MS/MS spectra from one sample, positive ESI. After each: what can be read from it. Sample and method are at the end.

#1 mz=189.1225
86.0951 (156, C5H12N+ loss of C3H5NO3), 114.0957 (191), 132.1025 (629, C6H14NO2+ loss of C2H3NO), 133.1110 (537), 143.1189 (953, C7H15N2O+ loss of CH2O2), 144.1150 (214), 152.8058 (150), 153.0915 (191), 171.1093 (393), 189.1238 (999, C8H17N2O3+ (precursor))
Call: C8H17N2O3+; most likely C8H16N2O3 as [M+H]+. No structure assigned. Observed at 0.8 min.
Ranked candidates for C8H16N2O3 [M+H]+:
Gly-Leu, CC(C)CC(NC(=O)CN)C(=O)O: 0.43
Gly-Ile, CCC(C)C(NC(=O)CN)C(=O)O: 0.05
not listed: 0.52

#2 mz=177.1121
88.9702 (194), 97.0641 (724, C6H9O+ loss of C2H8O3), 104.0504 (174), 130.1320 (208), 137.0272 (181), 141.0913 (999, C8H13O2+ loss of 2 H2O), 159.0773 (188), 159.1015 (449, C8H15O3+ loss of H2O), 159.9776 (241), 173.0502 (208)
Call: C8H17O4+; most likely C8H16O4 as [M+H]+. No structure assigned. Observed at 1.0 min.
Ranked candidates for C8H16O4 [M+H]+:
2,3,5,6-tetramethyl-1,4-dioxane-2,5-diol, CC1OC(C)(O)C(C)OC1(C)O: 0.12
5,6,7-trihydroxyoctan-2-one, CC(=O)CCC(O)C(O)C(C)O: 0.05
not listed: 0.83

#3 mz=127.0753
81.0690 (189, C6H9+ loss of CH2O2), 85.0652 (637, C5H9O+ loss of C2H2O), 86.0602 (122), 109.0664 (260, C7H9O+ loss of H2O), 118.8406 (31), 127.0749 (999, C7H11O2+ (precursor))
Call: C7H11O2+; most likely C7H10O2 as [M+H]+. No structure assigned. Observed at 2.6 min.
Ranked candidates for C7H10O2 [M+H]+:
CC1CC(C)C(=O)C1=O: 0.35
3E-Hepten-2,5-dione, CCC(=O)C=CC(C)=O: 0.04
not listed: 0.61

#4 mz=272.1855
85.0285 (135, C4H5O2+ loss of C10H21NO2), 129.0935 (26), 144.1027 (32, C7H14NO2+ loss of C7H12O2), 159.0845 (28), 213.0886 (35), 213.1123 (238, C11H17O4+ loss of C3H9N), 213.1459 (25), 214.1124 (26), 215.1259 (23, C11H19O4+ loss of C3H7N), 272.1858 (999, C14H26NO4+ (precursor))
Call: Fragments are those of a acylcarnitine. Mass fits CAR 7:1, C14H25NO4, as [M+H]+. The chain is known only by its carbons and double bonds. Observed at 2.8 min.

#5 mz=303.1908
101.0720 (87, C4H9N2O+), 129.0653 (155, C5H9N2O2+ loss of C9H18O3), 130.0509 (267, C5H8NO3+ loss of C9H19NO2), 131.0511 (80, C9H7O+ loss of C5H20N2O4), 139.1117 (249, C9H15O+ loss of C5H12N2O4), 147.0767 (165, C5H11N2O3+ loss of C9H16O2), 209.1151 (97), 267.1597 (175), 285.1808 (999, C14H25N2O4+ loss of H2O), 286.1839 (221)
Call: C14H27N2O5+; most likely C14H26N2O5 as [M+H]+. No structure assigned. Likely class: Carboxylic acids and derivatives. Observed at 3.1 min.

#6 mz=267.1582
99.0446 (142, C5H7O2+ loss of C10H16O2), 123.0787 (126, C8H11O+ loss of C7H12O3), 125.0607 (122, C7H9O2+ loss of C8H14O2), 139.1099 (130), 158.0690 (122), 208.0926 (154), 209.1196 (245, C12H17O3+ loss of C3H6O), 231.1380 (134, C15H19O2+ loss of 2 H2O), 249.1507 (569, C15H21O3+ loss of H2O), 267.1582 (999, C15H23O4+ (precursor))
Call: Composition C15H23O4+; not identified further. Observed at 3.2 min.

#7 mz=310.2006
85.0293 (109, C4H5O2+), 121.0990 (50), 144.1024 (42, C7H14NO2+ loss of C10H14O2), 157.0517 (90), 251.1280 (109, C14H19O4+ loss of C3H9N), 252.1322 (79), 256.1382 (70), 290.1779 (48), 291.1933 (53), 310.2006 (999, C17H28NO4+ (precursor))
Call: Fragments are those of a acylcarnitine. Mass fits CAR 10:3, C17H27NO4, as [M+H]+. Double-bond position and branching are not determined. Observed at 3.5 min.

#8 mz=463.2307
107.0485 (405, C7H7O+), 173.0607 (274, C11H9O2+), 173.0917 (284), 187.1106 (329, C13H15O+), 283.1694 (999, C19H23O2+ loss of C6H12O6), 307.1697 (444), 319.1688 (281, C22H23O2+ loss of C3H12O6), 349.1794 (405, C23H25O3+ loss of C2H10O5), 373.1792 (243, C25H25O3+ loss of H10O5), 391.1879 (329, C25H27O4+ loss of H8O4)
Call: C25H35O8+; most likely C25H34O8 as [M+H]+. No structure assigned. Observed at 3.6 min.
Ranked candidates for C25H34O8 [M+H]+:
OCC1OC(OC(CCCCc2ccc(O)cc2)CCc2ccc(O)cc2)C(O)C(O)C1O: 0.10
not listed: 0.90

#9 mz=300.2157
85.0285 (74, C4H5O2+), 97.1029 (51, C7H13+), 111.1173 (70, C8H15+ loss of C8H15NO4), 119.0554 (35), 129.0796 (35), 139.1154 (33), 144.1036 (64, C7H14NO2+ loss of C9H16O2), 241.1432 (169, C13H21O4+ loss of C3H9N), 242.1478 (71), 300.2162 (999, C16H30NO4+ (precursor))
Call: [M+H]+ of CAR 9:1, C16H29NO4 (rule-based lipid annotation). Observed at 3.7 min.

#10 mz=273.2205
147.1145 (235), 159.1182 (528, C12H15+ loss of C7H14O), 189.1638 (316, C14H21+ loss of C5H8O), 191.1410 (321, C13H19O+ loss of C6H10), 192.1390 (207), 215.1813 (339, C16H23+ loss of C3H6O), 255.1737 (299), 255.2124 (999, C19H27+ loss of H2O), 256.2164 (379), 273.2191 (884, C19H29O+ (precursor))
Call: Composition C19H29O+; not identified further. Observed at 4.2 min.

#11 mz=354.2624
85.0296 (370, C4H5O2+), 97.1003 (132, C7H13+), 109.1011 (213, C8H13+), 123.0809 (132, C8H11O+), 144.1016 (185, C7H14NO2+), 189.1201 (142), 195.1725 (302, C13H23O+ loss of C7H13NO3), 295.1898 (476, C17H27O4+ loss of C3H9N), 297.2063 (188, C17H29O4+ loss of C3H7N), 354.2630 (999, C20H36NO4+ (precursor))
Call: [M+H]+ of CAR 13:2, C20H35NO4 (rule-based lipid annotation). The chain is known only by its carbons and double bonds. Observed at 4.8 min.

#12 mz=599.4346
115.0742 (128, C6H11O2+), 117.0915 (823, C6H13O2+), 175.1330 (999, C9H19O3+), 176.1379 (136), 233.1748 (520, C12H25O4+), 291.2157 (325, C15H31O5+), 309.2272 (132, C15H33O6+), 349.2545 (212, C18H37O6+), 367.2655 (109, C18H39O7+), 599.4329 (367, C30H63O11+ (precursor))
Call: [M+H]+ of C30H62O11: PPG (10), CC(O)COC(C)COC(C)COC(C)COC(C)COC(C)COC(C)COC(C)COC(C)COC(C)CO, or an isomer much like it. Likely class: Organooxygen compounds. Observed at 5.0 min.
Ranked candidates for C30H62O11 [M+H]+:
PPG (10), CC(O)COC(C)COC(C)COC(C)COC(C)COC(C)COC(C)COC(C)COC(C)COC(C)CO: 0.43
CC(O)COC(C)COC(C)COC(C)COC(C)COCC(C)OCC(C)OCC(C)OCC(C)OCC(C)O: 0.13
not listed: 0.44

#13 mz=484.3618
85.0294 (75, C4H5O2+), 93.0698 (36, C7H9+), 137.1271 (27), 144.1026 (31, C7H14NO2+), 145.0494 (32, C6H9O4+), 173.1304 (47), 181.1684 (37), 263.2338 (29), 281.2478 (117, C18H33O2+), 484.3641 (999, C27H50NO6+ (precursor))
Call: Fragments are those of a acylcarnitine. Mass fits CAR 20:2;O2, C27H49NO6, as [M+H]+. Observed at 5.0 min.

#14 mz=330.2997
95.0863 (102, C7H11+), 211.2010 (92), 264.2686 (177, C18H34N+ loss of CH6O3), 276.2702 (123, C19H34N+ loss of 3 H2O), 277.2529 (88, C19H33O+ loss of 2 H2O + NH3), 292.2646 (110), 294.2788 (999, C19H36NO+ loss of 2 H2O), 295.2810 (272), 312.2892 (202, C19H38NO2+ loss of H2O), 330.2979 (329, C19H40NO3+ (precursor))
Call: C19H40NO3+; most likely C19H39NO3 as [M+H]+. No structure assigned. Observed at 5.0 min.

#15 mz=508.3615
85.0279 (54, C4H5O2+), 99.0787 (60, C6H11O+), 131.0850 (56, C10H11+), 144.1004 (64, C7H14NO2+), 171.1189 (50, C13H15+), 173.1322 (130, C13H17+), 193.1342 (48), 318.1813 (54), 333.2051 (47, C20H29O4+ loss of C9H21NO2), 508.3636 (999, C29H50NO6+ (precursor))
Call: CAR 22:4;O2, C29H49NO6, [M+H]+; acylcarnitine by its class-specific fragments. Observed at 5.1 min.

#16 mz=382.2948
85.0290 (50, C4H5O2+), 95.0858 (45, C7H11+), 109.1024 (30, C8H13+), 123.1175 (18, C9H15+), 133.1020 (19, C10H13+), 165.1662 (22), 221.1894 (32, C15H25O+ loss of C7H15NO3), 323.2218 (163, C19H31O4+ loss of C3H9N), 324.2245 (39), 382.2961 (999, C22H40NO4+ (precursor))
Call: Composition C22H40NO4+; not identified further. Observed at 5.2 min.

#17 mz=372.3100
85.0283 (154, C4H5O2+), 95.0871 (37, C7H11+), 144.1006 (34, C7H14NO2+), 268.2630 (797, C17H34NO+ loss of C4H8O3), 269.2660 (173), 270.2720 (46), 311.2205 (47), 313.2363 (99, C18H33O4+ loss of C3H9N), 370.2967 (571), 372.3104 (999, C21H42NO4+ (precursor))
Call: Composition C21H42NO4+; not identified further. Observed at 5.3 min.

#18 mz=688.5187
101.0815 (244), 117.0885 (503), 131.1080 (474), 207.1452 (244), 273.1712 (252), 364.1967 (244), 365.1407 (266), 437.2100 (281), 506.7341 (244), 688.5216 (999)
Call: Unknown. Observed at 6.1 min.

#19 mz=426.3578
85.0289 (106, C4H5O2+), 95.0884 (20), 108.0968 (17), 135.1162 (27, C10H15+), 144.1032 (67, C7H14NO2+), 265.2493 (28), 309.2740 (37), 367.2831 (40, C22H39O4+ loss of C3H9N), 368.2898 (19), 426.3575 (999, C25H48NO4+ (precursor))
Call: CAR 18:1, C25H47NO4, [M+H]+; acylcarnitine by its class-specific fragments. Double-bond position and branching are not determined. Observed at 6.3 min.

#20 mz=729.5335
131.1074 (999, C7H15O2+), 133.1104 (92), 175.1335 (72, C9H19O3+), 189.1488 (489, C10H21O3+), 207.1563 (98), 247.1896 (111, C13H27O4+), 265.2030 (74, C13H29O5+), 291.2173 (93, C15H31O5+), 305.2353 (85, C16H33O5+), 729.5399 (116, C37H77O13+ (precursor))
Call: C37H77O13+; most likely C37H76O13 as [M+H]+. No structure assigned. Likely class: Organooxygen compounds. Observed at 6.3 min.
Ranked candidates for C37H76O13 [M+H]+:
COC(C)COC(C)COC(C)COC(C)COC(C)COC(C)COC(C)COC(C)COC(C)COC(C)COC(C)COC(C)CO: 0.18
COC(C)COC(C)COC(C)COC(C)COC(C)COC(C)COC(C)COC(C)COC(C)COC(C)COC(C)COOC(C)C: 0.06
COCC(C)OCC(C)OCC(C)OCC(C)OCC(C)OCC(C)OCC(C)OCC(C)OCC(C)OCC(C)OCC(C)OCC(C)O (in silico): 0.03
not listed: 0.73

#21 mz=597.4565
101.0968 (47, C6H13O+), 115.1124 (696, C7H15O+), 117.0916 (185, C6H13O2+), 173.1544 (999, C10H21O2+), 174.1574 (85), 175.1334 (85, C9H19O3+), 231.1968 (237, C13H27O3+), 232.1992 (46), 233.1763 (51, C12H25O4+), 597.4581 (93, C31H65O10+ (precursor))
Call: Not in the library, but it fragments like PPG (9) (CC(O)COC(C)COC(C)COC(C)COC(C)COC(C)COC(C)COC(C)COC(C)CO) offset by +56.0626 = +C4H8. Ion C31H65O10+, neutral C31H64O10. The link is tentative. Observed at 6.5 min.

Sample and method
Source: Homo sapiens
MS platform: maXis
Study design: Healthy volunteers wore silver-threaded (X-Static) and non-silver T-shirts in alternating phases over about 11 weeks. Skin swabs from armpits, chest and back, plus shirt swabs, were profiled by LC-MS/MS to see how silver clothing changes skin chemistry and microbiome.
Time: Week 9
Material: skin swab, armpit
Clinical group: healthy
Method: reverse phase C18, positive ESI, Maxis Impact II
Study: Lululemon clothes study
Tags: clothes, beauty
